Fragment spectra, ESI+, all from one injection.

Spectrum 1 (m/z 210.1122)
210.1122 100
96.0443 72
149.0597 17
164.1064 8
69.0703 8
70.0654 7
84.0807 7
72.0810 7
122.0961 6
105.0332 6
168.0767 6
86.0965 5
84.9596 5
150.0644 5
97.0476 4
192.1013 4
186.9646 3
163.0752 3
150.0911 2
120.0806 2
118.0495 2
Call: Composition C11H16NO3+; not identified further. Observed at 1.3 min.
Peak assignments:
210.1122 precursor
192.1013 C11H14NO2+ (loss of H2O)
164.1064 C10H14NO+ (loss of CH2O2)
149.0597 C9H9O2+ (loss of C2H7NO)
122.0961 C8H12N+ (loss of C3H4O3)
105.0332 C7H5O+
96.0443 C5H6NO+
86.0965 C5H12N+
84.0807 C5H10N+
72.0810 C4H10N+
70.0654 C4H8N+
69.0703 C5H9+

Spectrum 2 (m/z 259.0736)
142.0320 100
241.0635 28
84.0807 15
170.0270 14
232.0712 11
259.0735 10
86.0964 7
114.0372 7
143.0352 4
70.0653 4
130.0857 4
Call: Likely formula C10H14N2O4S ([M+H]+, ion C10H15N2O4S+). Likely class: Carboxylic acids and derivatives. Observed at 1.3 min.
Peak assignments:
259.0735 precursor
241.0635 C10H13N2O3S+ (loss of H2O)
170.0270 C7H8NO2S+ (loss of C3H7NO2)
142.0320 C6H8NOS+
114.0372 C5H8NS+
86.0964 C5H12N+
84.0807 C5H10N+
70.0653 C4H8N+

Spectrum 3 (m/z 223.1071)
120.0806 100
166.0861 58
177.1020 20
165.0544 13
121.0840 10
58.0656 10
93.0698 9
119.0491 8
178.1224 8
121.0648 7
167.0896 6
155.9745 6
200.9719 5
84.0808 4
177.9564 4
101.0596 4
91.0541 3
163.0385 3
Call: C11H14N2O3, seen as [M+H]+. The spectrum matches Glycyl-L-phenylalanine, NCC(=O)NC(Cc1ccccc1)C(=O)O (MSI level 2). Regioisomers cannot be ruled out by MS2. Belongs to Organic acids and derivatives / Carboxylic acids and derivatives. Observed at 0.9 min.
Peak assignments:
177.1020 C10H13N2O+ (loss of CH2O2)
166.0861 C9H12NO2+ (piece *NC(Cc1ccccc1)C(=O)O)
165.0544 C9H9O3+ (loss of C2H6N2)
163.0385 C9H7O3+ (loss of C2H8N2)
121.0648 C8H9O+
120.0806 C8H10N+ phenylalanine immonium
119.0491 C8H7O+
101.0596 C5H9O2+
93.0698 C7H9+ (piece *Cc1ccccc1)
91.0541 C7H7+ benzyl/tropylium
84.0808 C5H10N+
58.0656 C3H8N+

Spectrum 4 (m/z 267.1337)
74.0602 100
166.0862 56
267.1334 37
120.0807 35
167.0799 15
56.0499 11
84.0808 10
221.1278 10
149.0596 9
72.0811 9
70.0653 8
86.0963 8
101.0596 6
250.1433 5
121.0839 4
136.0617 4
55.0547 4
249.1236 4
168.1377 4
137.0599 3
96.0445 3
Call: C13H18N2O4, seen as [M+H]+. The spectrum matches H-Thr-Phe-OH, CC(O)C(N)C(=O)NC(Cc1ccccc1)C(=O)O (MSI level 2). Stereochemistry is not determined. (Carboxylic acids and derivatives). Observed at 1.0 min.
Peak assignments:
267.1334 precursor
249.1236 C13H17N2O3+ (loss of H2O)
221.1278 C12H17N2O2+ (loss of CH2O2)
166.0862 C9H12NO2+ (piece *NC(Cc1ccccc1)C(=O)O)
149.0596 C9H9O2+ (piece *C(Cc1ccccc1)C(=O)O)
137.0599 C8H9O2+
120.0807 C8H10N+ phenylalanine immonium
96.0445 C5H6NO+
86.0963 C5H12N+
84.0808 C5H10N+
74.0602 C3H8NO+
72.0811 C4H10N+
70.0653 C4H8N+
56.0499 C3H6N+

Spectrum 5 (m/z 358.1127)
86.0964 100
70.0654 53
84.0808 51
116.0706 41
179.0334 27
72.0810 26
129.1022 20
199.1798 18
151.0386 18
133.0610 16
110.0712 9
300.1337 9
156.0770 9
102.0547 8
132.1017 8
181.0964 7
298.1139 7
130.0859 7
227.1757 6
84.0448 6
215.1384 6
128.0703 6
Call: Composition C15H20NO9+; not identified further. Observed at 1.2 min.
Peak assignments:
179.0334 C9H7O4+
151.0386 C8H7O3+
132.1017 C6H14NO2+
130.0859 C6H12NO2+
128.0703 C6H10NO2+
116.0706 C5H10NO2+
102.0547 C4H8NO2+
86.0964 C5H12N+
84.0808 C5H10N+
84.0448 C4H6NO+
72.0810 C4H10N+
70.0654 C4H8N+

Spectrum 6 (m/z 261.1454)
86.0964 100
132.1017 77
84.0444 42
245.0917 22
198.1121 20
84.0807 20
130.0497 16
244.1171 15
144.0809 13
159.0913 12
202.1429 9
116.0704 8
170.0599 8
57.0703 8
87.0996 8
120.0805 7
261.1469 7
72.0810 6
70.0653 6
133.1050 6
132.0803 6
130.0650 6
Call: [M+H]+ of C11H20N2O5. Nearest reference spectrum gamma-Glutamylleucine, CC(C)CC(NC(=O)CCC(N)C(=O)O)C(=O)O; the fit is partial, so an isomer is as likely. Compound class: Organic acids and derivatives / Carboxylic acids and derivatives. Observed at 1.1 min.
Peak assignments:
261.1469 precursor
244.1171 C11H18NO5+ (loss of NH3)
198.1121 C10H16NO3+ (loss of CH5NO2)
132.1017 C6H14NO2+
130.0497 C5H8NO3+
86.0964 C5H12N+
84.0444 C4H6NO+

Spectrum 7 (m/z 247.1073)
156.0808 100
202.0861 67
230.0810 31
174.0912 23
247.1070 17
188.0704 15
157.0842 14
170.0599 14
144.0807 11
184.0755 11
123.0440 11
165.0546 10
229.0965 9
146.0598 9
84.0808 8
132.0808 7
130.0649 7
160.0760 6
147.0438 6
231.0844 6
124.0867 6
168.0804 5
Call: Likely formula C13H14N2O3 ([M+H]+, ion C13H15N2O3+). Observed at 1.4 min.
Peak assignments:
247.1070 precursor
230.0810 C13H12NO3+ (loss of NH3)
229.0965 C13H13N2O2+ (loss of H2O)
202.0861 C12H12NO2+ (loss of CH3NO)
188.0704 C11H10NO2+ (loss of C2H5NO)
184.0755 C12H10NO+ (loss of CH5NO2)
174.0912 C11H12NO+ (loss of C2H3NO2)
170.0599 C11H8NO+ (loss of C2H7NO2)
168.0804 C12H10N+ (loss of CH5NO3)
165.0546 C9H9O3+ (loss of C4H6N2)
160.0760 C10H10NO+ (loss of C3H5NO2)
156.0808 C11H10N+ (loss of C2H5NO3)
147.0438 C9H7O2+
146.0598 C9H8NO+
144.0807 C10H10N+
132.0808 C9H10N+
130.0649 C9H8N+
123.0440 C7H7O2+
84.0808 C5H10N+
Possible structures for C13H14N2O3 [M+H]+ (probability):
O=C(O)C1Cc2c([nH]c3ccccc23)C(CO)N1 43%
2-amino-5-(1H-indol-3-yl)-4-oxopentanoic acid, NC(CC(=O)Cc1c[nH]c2ccccc12)C(=O)O 4%
none of these 53%

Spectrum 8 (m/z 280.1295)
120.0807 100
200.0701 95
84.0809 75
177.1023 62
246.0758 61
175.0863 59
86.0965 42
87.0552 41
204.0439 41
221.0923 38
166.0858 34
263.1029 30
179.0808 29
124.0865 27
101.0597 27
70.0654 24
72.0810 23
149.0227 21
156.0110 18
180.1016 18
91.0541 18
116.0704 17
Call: C13H17N3O4, [M+H]+: asparaginyl-phenylalanine or an isomer (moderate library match). NC(=O)CC(N)C(=O)NC(Cc1ccccc1)C(=O)O. Belongs to Carboxylic acids and derivatives. Observed at 0.9 min.
Peak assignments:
263.1029 C13H15N2O4+ (loss of NH3)
221.0923 C11H13N2O3+ (loss of C2H5NO)
200.0701 C12H10NO2+ (loss of CH8N2O2)
177.1023 C10H13N2O+
175.0863 C10H11N2O+
166.0858 C9H12NO2+
149.0227 C8H5O3+
120.0807 C8H10N+
91.0541 C7H7+
87.0552 C3H7N2O+
86.0965 C5H12N+
84.0809 C5H10N+
72.0810 C4H10N+
70.0654 C4H8N+

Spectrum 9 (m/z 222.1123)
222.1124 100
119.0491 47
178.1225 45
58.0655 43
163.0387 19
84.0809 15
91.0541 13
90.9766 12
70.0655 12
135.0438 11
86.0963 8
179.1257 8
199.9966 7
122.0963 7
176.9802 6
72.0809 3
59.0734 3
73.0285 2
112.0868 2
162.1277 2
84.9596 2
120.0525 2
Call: Composition C12H16NO3+; not identified further. Observed at 1.2 min.
Peak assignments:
222.1124 precursor
178.1225 C11H16NO+ (loss of CO2)
163.0387 C9H7O3+ (loss of C3H9N)
135.0438 C8H7O2+ (loss of C4H9NO)
122.0963 C8H12N+
119.0491 C8H7O+
91.0541 C7H7+
86.0963 C5H12N+
84.0809 C5H10N+
73.0285 C3H5O2+
72.0809 C4H10N+
70.0655 C4H8N+
58.0655 C3H8N+
Possible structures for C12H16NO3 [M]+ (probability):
C[N+](C)(C)CC(=O)c1ccc(C(=O)O)cc1 (in silico) 9%
C[N+](C)(C)C(C(=O)O)C(=O)c1ccccc1 (in silico) 7%
none of these 84%

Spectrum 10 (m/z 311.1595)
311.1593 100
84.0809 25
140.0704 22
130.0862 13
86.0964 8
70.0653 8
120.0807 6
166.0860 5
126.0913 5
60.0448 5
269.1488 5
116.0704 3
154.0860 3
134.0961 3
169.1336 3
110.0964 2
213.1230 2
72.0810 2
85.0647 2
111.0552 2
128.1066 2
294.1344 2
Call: Likely formula C15H22N2O5 ([M+H]+, ion C15H23N2O5+). Likely class: Carboxylic acids and derivatives. Observed at 1.1 min.
Peak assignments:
311.1593 precursor
294.1344 C15H20NO5+ (loss of NH3)
269.1488 C13H21N2O4+ (loss of C2H2O)
213.1230 C10H17N2O3+ (loss of C5H6O2)
169.1336 C9H17N2O+
166.0860 C9H12NO2+
154.0860 C8H12NO2+
140.0704 C7H10NO2+
134.0961 C9H12N+
130.0862 C6H12NO2+
128.1066 C7H14NO+
126.0913 C7H12NO+
120.0807 C8H10N+
116.0704 C5H10NO2+
111.0552 C5H7N2O+
110.0964 C7H12N+
86.0964 C5H12N+
85.0647 C5H9O+
84.0809 C5H10N+
72.0810 C4H10N+
70.0653 C4H8N+
60.0448 C2H6NO+
Possible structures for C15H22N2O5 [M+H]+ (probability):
COc1cn(CCCCC(NC(C)=O)C(=O)O)c(C)cc1=O (in silico) 7%
CCc1c(O)c(=O)ccn1CCCCC(NC(C)=O)C(=O)O (in silico) 3%
none of these 90%

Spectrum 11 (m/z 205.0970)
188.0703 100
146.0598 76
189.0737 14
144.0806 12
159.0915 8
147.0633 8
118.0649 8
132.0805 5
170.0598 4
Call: C11H12N2O2, seen as [M+H]+. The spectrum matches Tryptophan, NC(Cc1c[nH]c2ccccc12)C(=O)O (MSI level 2). Alternative with the same formula: O=C(O)CNCc1c[nH]c2ccccc12. Compound class: Indoles and derivatives. Observed at 0.9 min.
Peak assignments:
188.0703 C11H10NO2+ (loss of NH3)
170.0598 C11H8NO+ (loss of H2O + NH3)
159.0915 C10H11N2+ (loss of CH2O2)
146.0598 C9H8NO+ (loss of C2H5NO)
144.0806 C10H10N+ (loss of CH3NO2)
132.0805 C9H10N+ (loss of C2H3NO2)
118.0649 C8H8N+ (loss of C3H5NO2)

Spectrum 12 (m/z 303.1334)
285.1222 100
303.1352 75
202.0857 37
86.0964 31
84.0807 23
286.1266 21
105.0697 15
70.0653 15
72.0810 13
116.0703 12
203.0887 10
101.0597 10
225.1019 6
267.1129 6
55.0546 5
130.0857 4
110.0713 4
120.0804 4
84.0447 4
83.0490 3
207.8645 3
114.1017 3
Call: Ion formula probably C16H19N2O4+. This ion alone may not settle the call. Observed at 1.2 min.
Peak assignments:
303.1352 precursor
285.1222 C16H17N2O3+ (loss of H2O)
267.1129 C16H15N2O2+ (loss of 2 H2O)
225.1019 C14H13N2O+ (loss of C2H6O3)
202.0857 C12H12NO2+
116.0703 C5H10NO2+
105.0697 C8H9+
101.0597 C5H9O2+
86.0964 C5H12N+
84.0807 C5H10N+
72.0810 C4H10N+
70.0653 C4H8N+
55.0546 C4H7+

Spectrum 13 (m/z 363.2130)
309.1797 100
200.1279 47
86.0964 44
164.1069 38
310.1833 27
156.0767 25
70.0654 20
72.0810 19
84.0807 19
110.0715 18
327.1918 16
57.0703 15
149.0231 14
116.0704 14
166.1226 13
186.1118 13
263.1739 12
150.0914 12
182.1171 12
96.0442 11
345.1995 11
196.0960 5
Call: Likely formula C16H30N2O7 ([M+H]+, ion C16H31N2O7+). Observed at 1.1 min.
Peak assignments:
327.1918 C16H27N2O5+ (loss of 2 H2O)
309.1797 C16H25N2O4+ (loss of 3 H2O)
263.1739 C15H23N2O2+
200.1279 C10H18NO3+
196.0960 C10H14NO3+
186.1118 C9H16NO3+
182.1171 C10H16NO2+
166.1226 C10H16NO+
164.1069 C10H14NO+
150.0914 C9H12NO+
149.0231 C8H5O3+
116.0704 C5H10NO2+
96.0442 C5H6NO+
86.0964 C5H12N+
84.0807 C5H10N+
72.0810 C4H10N+
70.0654 C4H8N+
57.0703 C4H9+

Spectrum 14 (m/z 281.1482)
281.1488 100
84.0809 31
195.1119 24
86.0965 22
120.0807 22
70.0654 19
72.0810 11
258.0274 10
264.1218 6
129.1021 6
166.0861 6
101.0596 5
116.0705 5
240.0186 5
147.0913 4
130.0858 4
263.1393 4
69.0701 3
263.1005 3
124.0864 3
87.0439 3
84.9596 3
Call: Ion formula probably C14H21N2O4+. Observed at 1.3 min.
Peak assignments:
281.1488 precursor
264.1218 C14H18NO4+ (loss of NH3)
263.1393 C14H19N2O3+ (loss of H2O)
195.1119 C10H15N2O2+ (loss of C4H6O2)
166.0861 C9H12NO2+
147.0913 C9H11N2+
130.0858 C6H12NO2+
129.1021 C6H13N2O+
120.0807 C8H10N+
116.0705 C5H10NO2+
101.0596 C5H9O2+
87.0439 C4H7O2+
86.0965 C5H12N+
84.0809 C5H10N+
72.0810 C4H10N+
70.0654 C4H8N+
69.0701 C5H9+

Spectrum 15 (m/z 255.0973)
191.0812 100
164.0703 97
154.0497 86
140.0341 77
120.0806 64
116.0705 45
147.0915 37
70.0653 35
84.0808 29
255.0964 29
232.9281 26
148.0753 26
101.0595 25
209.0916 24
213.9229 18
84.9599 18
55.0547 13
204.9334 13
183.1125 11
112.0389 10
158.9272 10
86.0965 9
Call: Composition C11H15N2O5+; not identified further. Likely class: Carboxylic acids and derivatives. Observed at 1.2 min.
Peak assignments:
255.0964 precursor
209.0916 C10H13N2O3+ (loss of CH2O2)
191.0812 C10H11N2O2+ (loss of CH2O2 + H2O)
183.1125 C9H15N2O2+ (loss of C2O3)
164.0703 C9H10NO2+ (loss of C2H5NO3)
154.0497 C7H8NO3+
148.0753 C9H10NO+
147.0915 C9H11N2+
140.0341 C6H6NO3+
120.0806 C8H10N+
116.0705 C5H10NO2+
112.0389 C5H6NO2+
101.0595 C5H9O2+
86.0965 C5H12N+
84.0808 C5H10N+
70.0653 C4H8N+
55.0547 C4H7+

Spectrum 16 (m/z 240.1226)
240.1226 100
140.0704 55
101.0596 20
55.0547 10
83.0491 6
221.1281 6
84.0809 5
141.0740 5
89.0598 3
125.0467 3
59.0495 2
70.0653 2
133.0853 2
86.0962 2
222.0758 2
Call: Composition C12H18NO4+; not identified further. Observed at 1.1 min.
Peak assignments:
240.1226 precursor
140.0704 C7H10NO2+
101.0596 C5H9O2+
89.0598 C4H9O2+
84.0809 C5H10N+
83.0491 C5H7O+
59.0495 C3H7O+
55.0547 C4H7+
Possible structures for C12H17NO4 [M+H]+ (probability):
CCc1c(O)c(=O)ccn1CCCCC(=O)O (in silico) 17%
none of these 83%

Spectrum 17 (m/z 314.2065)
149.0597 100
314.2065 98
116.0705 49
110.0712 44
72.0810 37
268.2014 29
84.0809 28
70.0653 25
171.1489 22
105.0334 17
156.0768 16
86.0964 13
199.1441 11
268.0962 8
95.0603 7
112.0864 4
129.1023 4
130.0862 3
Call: Likely formula C15H27N3O4 ([M+H]+, ion C15H28N3O4+). Observed at 1.1 min.
Peak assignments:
314.2065 precursor
268.2014 C14H26N3O2+ (loss of CH2O2)
199.1441 C10H19N2O2+
171.1489 C9H19N2O+
156.0768 C6H10N3O2+
149.0597 C9H9O2+
116.0705 C5H10NO2+
112.0864 C5H10N3+
110.0712 C5H8N3+
105.0334 C7H5O+
95.0603 C5H7N2+
86.0964 C5H12N+
84.0809 C5H10N+
72.0810 C4H10N+
70.0653 C4H8N+
Possible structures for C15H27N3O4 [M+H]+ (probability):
Val-Val-Pro, CC(C)C(N)C(=O)NC(C(=O)N1CCCC1C(=O)O)C(C)C 28%
none of these 72%

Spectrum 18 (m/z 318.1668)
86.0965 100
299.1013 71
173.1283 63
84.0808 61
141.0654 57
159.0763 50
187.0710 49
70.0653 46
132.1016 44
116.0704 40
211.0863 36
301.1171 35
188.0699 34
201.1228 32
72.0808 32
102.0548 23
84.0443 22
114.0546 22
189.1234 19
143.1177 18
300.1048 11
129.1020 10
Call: Likely formula C13H23N3O6 ([M+H]+, ion C13H24N3O6+). Observed at 0.9 min.
Peak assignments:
201.1228 C9H17N2O3+
189.1234 C8H17N2O3+
188.0699 C11H10NO2+
187.0710 C7H11N2O4+
173.1283 C8H17N2O2+
159.0763 C6H11N2O3+
143.1177 C7H15N2O+
141.0654 C6H9N2O2+
132.1016 C6H14NO2+
129.1020 C6H13N2O+
116.0704 C5H10NO2+
114.0546 C5H8NO2+
102.0548 C4H8NO2+
86.0965 C5H12N+
84.0808 C5H10N+
84.0443 C4H6NO+
72.0808 C4H10N+
70.0653 C4H8N+

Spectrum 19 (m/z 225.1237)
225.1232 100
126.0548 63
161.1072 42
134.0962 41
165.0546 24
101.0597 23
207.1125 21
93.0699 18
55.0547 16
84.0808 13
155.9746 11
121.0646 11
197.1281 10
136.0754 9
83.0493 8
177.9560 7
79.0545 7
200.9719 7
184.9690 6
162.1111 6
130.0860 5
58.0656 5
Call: Composition C11H17N2O3+; not identified further. Observed at 1.2 min.
Peak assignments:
225.1232 precursor
207.1125 C11H15N2O2+ (loss of H2O)
197.1281 C10H17N2O2+ (loss of CO)
165.0546 C9H9O3+ (loss of C2H8N2)
161.1072 C10H13N2+ (loss of CH2O2 + H2O)
136.0754 C8H10NO+ (loss of C3H7NO2)
134.0962 C9H12N+ (loss of C2H5NO3)
130.0860 C6H12NO2+ (loss of C5H5NO)
126.0548 C6H8NO2+ (loss of C5H9NO)
121.0646 C8H9O+
101.0597 C5H9O2+
93.0699 C7H9+
84.0808 C5H10N+
83.0493 C5H7O+
79.0545 C6H7+
58.0656 C3H8N+
55.0547 C4H7+

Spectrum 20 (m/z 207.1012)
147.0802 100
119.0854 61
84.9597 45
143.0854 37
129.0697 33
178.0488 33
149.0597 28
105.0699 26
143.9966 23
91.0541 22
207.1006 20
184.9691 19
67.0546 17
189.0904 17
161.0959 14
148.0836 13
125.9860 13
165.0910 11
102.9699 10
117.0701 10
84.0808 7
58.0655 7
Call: Composition C12H15O3+; not identified further. Observed at 1.4 min.
Peak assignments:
207.1006 precursor
189.0904 C12H13O2+ (loss of H2O)
165.0910 C10H13O2+ (loss of C2H2O)
161.0959 C11H13O+ (loss of CH2O2)
149.0597 C9H9O2+ (loss of C3H6O)
147.0802 C10H11O+ (loss of C2H4O2)
143.0854 C11H11+ (loss of CH2O2 + H2O)
129.0697 C10H9+ (loss of C2H6O3)
119.0854 C9H11+ (loss of C3H4O3)
117.0701 C9H9+ (loss of C3H6O3)
105.0699 C8H9+
91.0541 C7H7+
67.0546 C5H7+
Possible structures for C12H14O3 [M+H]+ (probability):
CC(=O)C=CC=CC=CC1CCC(=O)O1 (in silico) 6%
1,5,5a,6,7,8a,9,9a-octahydroazuleno[6,7-b]furan-2,8-dione, O=C1CC2CC3C(=O)CCC3CC=C2O1 6%
none of these 88%

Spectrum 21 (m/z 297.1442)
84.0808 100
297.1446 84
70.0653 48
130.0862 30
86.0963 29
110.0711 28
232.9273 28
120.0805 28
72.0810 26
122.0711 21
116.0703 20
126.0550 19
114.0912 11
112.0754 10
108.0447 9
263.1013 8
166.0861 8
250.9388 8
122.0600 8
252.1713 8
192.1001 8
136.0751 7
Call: Composition C14H21N2O5+; not identified further. Observed at 0.9 min.
Peak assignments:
297.1446 precursor
263.1013 C13H15N2O4+ (loss of CH6O)
166.0861 C9H12NO2+
136.0751 C8H10NO+
130.0862 C6H12NO2+
126.0550 C6H8NO2+
122.0600 C7H8NO+
120.0805 C8H10N+
116.0703 C5H10NO2+
114.0912 C6H12NO+
112.0754 C6H10NO+
108.0447 C6H6NO+
86.0963 C5H12N+
84.0808 C5H10N+
72.0810 C4H10N+
70.0653 C4H8N+

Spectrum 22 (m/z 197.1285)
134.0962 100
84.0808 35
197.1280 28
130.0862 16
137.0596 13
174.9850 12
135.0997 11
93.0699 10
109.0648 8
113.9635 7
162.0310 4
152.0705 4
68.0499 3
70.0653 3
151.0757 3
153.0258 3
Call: Composition C10H17N2O2+; not identified further. Likely class: Carboxylic acids and derivatives. Observed at 1.4 min.
Peak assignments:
197.1280 precursor
137.0596 C8H9O2+ (loss of C2H8N2)
134.0962 C9H12N+ (loss of CH5NO2)
130.0862 C6H12NO2+ (loss of C4H5N)
109.0648 C7H9O+ (loss of C3H8N2O)
93.0699 C7H9+
84.0808 C5H10N+

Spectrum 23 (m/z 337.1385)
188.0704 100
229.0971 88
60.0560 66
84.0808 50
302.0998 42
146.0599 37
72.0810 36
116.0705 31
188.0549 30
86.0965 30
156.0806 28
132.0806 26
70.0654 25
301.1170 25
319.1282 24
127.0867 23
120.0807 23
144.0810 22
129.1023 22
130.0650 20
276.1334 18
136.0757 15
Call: Likely formula C16H20N2O6 ([M+H]+, ion C16H21N2O6+). Observed at 1.1 min.
Peak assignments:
319.1282 C16H19N2O5+ (loss of H2O)
301.1170 C16H17N2O4+ (loss of 2 H2O)
229.0971 C13H13N2O2+
188.0704 C11H10NO2+
188.0549 C7H10NO5+
156.0806 C11H10N+
146.0599 C9H8NO+
144.0810 C10H10N+
136.0757 C8H10NO+
132.0806 C9H10N+
130.0650 C9H8N+
129.1023 C6H13N2O+
127.0867 C6H11N2O+
120.0807 C8H10N+
116.0705 C5H10NO2+
86.0965 C5H12N+
84.0808 C5H10N+
72.0810 C4H10N+
70.0654 C4H8N+

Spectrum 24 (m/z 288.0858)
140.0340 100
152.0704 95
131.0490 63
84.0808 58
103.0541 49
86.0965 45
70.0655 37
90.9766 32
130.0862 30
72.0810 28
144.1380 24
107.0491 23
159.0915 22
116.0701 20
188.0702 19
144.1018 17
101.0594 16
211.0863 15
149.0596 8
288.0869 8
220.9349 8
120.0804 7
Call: Likely formula C15H13NO5 ([M+H]+, ion C15H14NO5+). Observed at 1.3 min.
Peak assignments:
288.0869 precursor
188.0702 C11H10NO2+
152.0704 C8H10NO2+
149.0596 C9H9O2+
140.0340 C6H6NO3+
131.0490 C9H7O+
120.0804 C8H10N+
107.0491 C7H7O+
103.0541 C8H7+
101.0594 C5H9O2+
70.0655 C4H8N+
Possible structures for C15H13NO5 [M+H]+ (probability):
O=C(OC(Cc1ccccc1)C(=O)O)c1cccnc1O (in silico) 17%
none of these 83%

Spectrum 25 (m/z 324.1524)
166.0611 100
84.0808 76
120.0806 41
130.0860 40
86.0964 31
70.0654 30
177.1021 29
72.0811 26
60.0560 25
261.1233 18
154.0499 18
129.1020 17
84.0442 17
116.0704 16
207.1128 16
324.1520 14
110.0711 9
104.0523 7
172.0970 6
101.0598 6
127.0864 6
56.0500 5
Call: Likely formula C15H21N3O5 ([M+H]+, ion C15H22N3O5+). Observed at 1.0 min.
Peak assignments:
324.1520 precursor
261.1233 C14H17N2O3+ (loss of CH5NO2)
207.1128 C11H15N2O2+
177.1021 C10H13N2O+
172.0970 C8H14NO3+
166.0611 C7H8N3O2+
154.0499 C7H8NO3+
130.0860 C6H12NO2+
129.1020 C6H13N2O+
127.0864 C6H11N2O+
120.0806 C8H10N+
116.0704 C5H10NO2+
110.0711 C5H8N3+
101.0598 C5H9O2+
86.0964 C5H12N+
84.0808 C5H10N+
84.0442 C4H6NO+
72.0811 C4H10N+
70.0654 C4H8N+
56.0500 C3H6N+
Possible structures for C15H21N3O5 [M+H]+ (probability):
Gly-Phe-Thr, CC(O)C(NC(=O)C(Cc1ccccc1)NC(=O)CN)C(=O)O 10%
none of these 90%

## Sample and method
Organism: Mus musculus
MS platform: Q Exactive
Run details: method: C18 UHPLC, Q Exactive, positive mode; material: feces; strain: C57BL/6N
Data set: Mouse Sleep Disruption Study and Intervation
Keywords: Sleep Disruption
Repository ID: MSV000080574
